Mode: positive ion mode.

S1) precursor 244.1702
    {130.066, 2}
    {145.052, 1}
    {158.063, 2}
    {159.069, 45}
    {160.072, 5}
    {161.075, 1}
    {172.077, 18} = C11H10NO+ (C5H12 lost)
    {173.082, 5}
    {184.074, 2}
    {185.082, 1}
    {186.088, 1}
    {187.101, 1}
    {242.157, 1}
    {244.171, 100} = C16H22NO+ precursor
HHQ, CCCCCCCc1cc(=O)c2ccccc2[nH]1; C16H21NO, [M+H]+. No standard was run. Class: Quinolines and derivatives. It comes off at 3.9 min.
Candidates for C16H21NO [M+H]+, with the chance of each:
  HHQ, CCCCCCCc1cc(=O)c2ccccc2[nH]1 (99%)
  none of these (1%)

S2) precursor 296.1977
    {81.075, 6}
    {158.055, 15}
    {159.067, 80}
    {160.072, 5}
    {161.081, 5}
    {172.076, 100} = C11H10NO+
    {173.085, 17}
    {180.045, 6}
    {183.064, 9}
    {184.074, 15} = C12H10NO+
    {186.092, 15} = C12H12NO+
    {198.090, 8} = C13H12NO+ (C7H14 lost)
    {200.097, 6}
    {224.100, 10}
Composition C20H26NO+; not identified further. Class: Quinolines and derivatives. It comes off at 4.5 min.

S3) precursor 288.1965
    {146.060, 5} = C9H8NO+
    {147.067, 5}
    {159.068, 9}
    {160.072, 2}
    {162.055, 2} = C9H8NO2+
    {172.078, 3}
    {174.054, 3} = C10H8NO2+
    {175.064, 30}
    {176.068, 5}
    {186.061, 6}
    {188.071, 10} = C11H10NO2+
    {189.077, 3}
    {286.182, 21}
    {288.197, 100} = C18H26NO2+ precursor
Composition C18H26NO2+; not identified further. Class: Quinolines and derivatives. It comes off at 4.6 min.

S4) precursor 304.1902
    {121.087, 8} = C5H13O3+
    {147.068, 10}
    {159.069, 19}
    {162.053, 8} = C9H8NO2+
    {172.077, 21} = C11H10NO+
    {175.062, 100}
    {176.069, 9} = C10H10NO2+
    {178.050, 8} = C9H8NO3+
    {188.068, 10}
    {200.065, 8}
    {228.104, 7}
    {301.229, 8}
    {302.208, 81}
    {304.191, 41} = C18H26NO3+ precursor
Composition C18H26NO3+; not identified further. Class: Quinolines and derivatives. It comes off at 4.8 min.

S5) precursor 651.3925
    {85.031, 8}
    {95.049, 5} = C6H7O+
    {111.046, 8} = C6H7O2+
    {129.057, 6}
    {135.118, 29} = C10H15+
    {147.069, 6}
    {153.128, 100} = C10H17O+
    {154.131, 16}
    {171.138, 88} = C10H19O2+
    {172.138, 8}
    {189.148, 12} = C10H21O3+
    {239.092, 8} = C12H15O5+
    {275.111, 6} = C12H19O7+
    {293.124, 9} = C12H21O8+
Composition C32H59O13+; not identified further. Class: Fatty Acyls. It comes off at 4.9 min.

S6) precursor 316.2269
    {146.061, 5} = C9H8NO+
    {158.061, 5} = C10H8NO+
    {159.068, 36}
    {160.072, 6}
    {162.055, 10} = C9H8NO2+
    {172.077, 8} = C11H10NO+
    {175.063, 15}
    {176.069, 6}
    {186.091, 13} = C12H12NO+
    {188.071, 15} = C11H10NO2+
    {189.079, 3}
    {298.214, 3} = C20H28NO+ (H2O lost)
    {314.212, 34}
    {316.229, 100} = C20H30NO2+ precursor
C20H30NO2+; most likely C20H29NO2 as [M+H]+. No structure assigned. Class: Quinolines and derivatives. It comes off at 5.1 min.
Candidates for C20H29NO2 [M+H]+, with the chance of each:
  1-hydroxy-2-undecylquinolin-4-one, CCCCCCCCCCCc1cc(=O)c2ccccc2n1O (50%)
  3-hydroxy-2-undecyl-1H-quinolin-4-one, CCCCCCCCCCCc1[nH]c2ccccc2c(=O)c1O (7%)
  2-decyl-1-hydroxy-3-methylquinolin-4-one, CCCCCCCCCCc1c(C)c(=O)c2ccccc2n1O (4%)
  none of these (39%)

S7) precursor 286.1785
    {146.061, 16} = C9H8NO+
    {147.066, 13}
    {159.067, 6}
    {174.053, 13} = C10H8NO2+
    {175.061, 71}
    {176.072, 6} = C10H10NO2+
    {186.055, 71} = C11H8NO2+
    {187.055, 7}
    {188.073, 26}
    {200.071, 7} = C12H10NO2+ (C6H14 lost)
    {201.081, 11}
    {203.084, 7}
    {284.328, 7}
    {286.178, 100} = C18H24NO2+ precursor
C18H24NO2+; most likely C18H23NO2 as [M+H]+. No structure assigned. Class: Quinolines and derivatives. It comes off at 5.5 min.
Candidates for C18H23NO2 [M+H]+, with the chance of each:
  1-hydroxy-2-(non-1-en-1-yl)quinolin-4-one, CCCCCCCC=Cc1cc(=O)c2ccccc2n1O (30%)
  CCCCCCCC=Cc1[nH]c2ccccc2c(=O)c1O (in silico) (12%)
  none of these (58%)

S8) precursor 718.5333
    {83.083, 8}
    {95.087, 16} = C7H11+
    {97.103, 10} = C7H13+
    {111.119, 9}
    {137.136, 6}
    {149.133, 8} = C11H17+
    {265.255, 15} = C18H33O+
    {280.261, 10} = C18H34NO+
    {339.291, 13} = C21H39O3+
    {575.500, 54}
    {576.507, 28} = C33H71NO4P+
    {577.516, 100} = C37H69O4+
    {578.516, 41} = C36H68NO4+
    {579.530, 9}
C39H77NO8P+; most likely C39H76NO8P as [M+H]+. No structure assigned. Class: Glycerophospholipids. It comes off at 8.7 min.

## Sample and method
Source: Pseudomonas aeruginosa
MS platform: microTOF LC
Extract: ethyl acetate/methanol
Strain: PA14
Genotype: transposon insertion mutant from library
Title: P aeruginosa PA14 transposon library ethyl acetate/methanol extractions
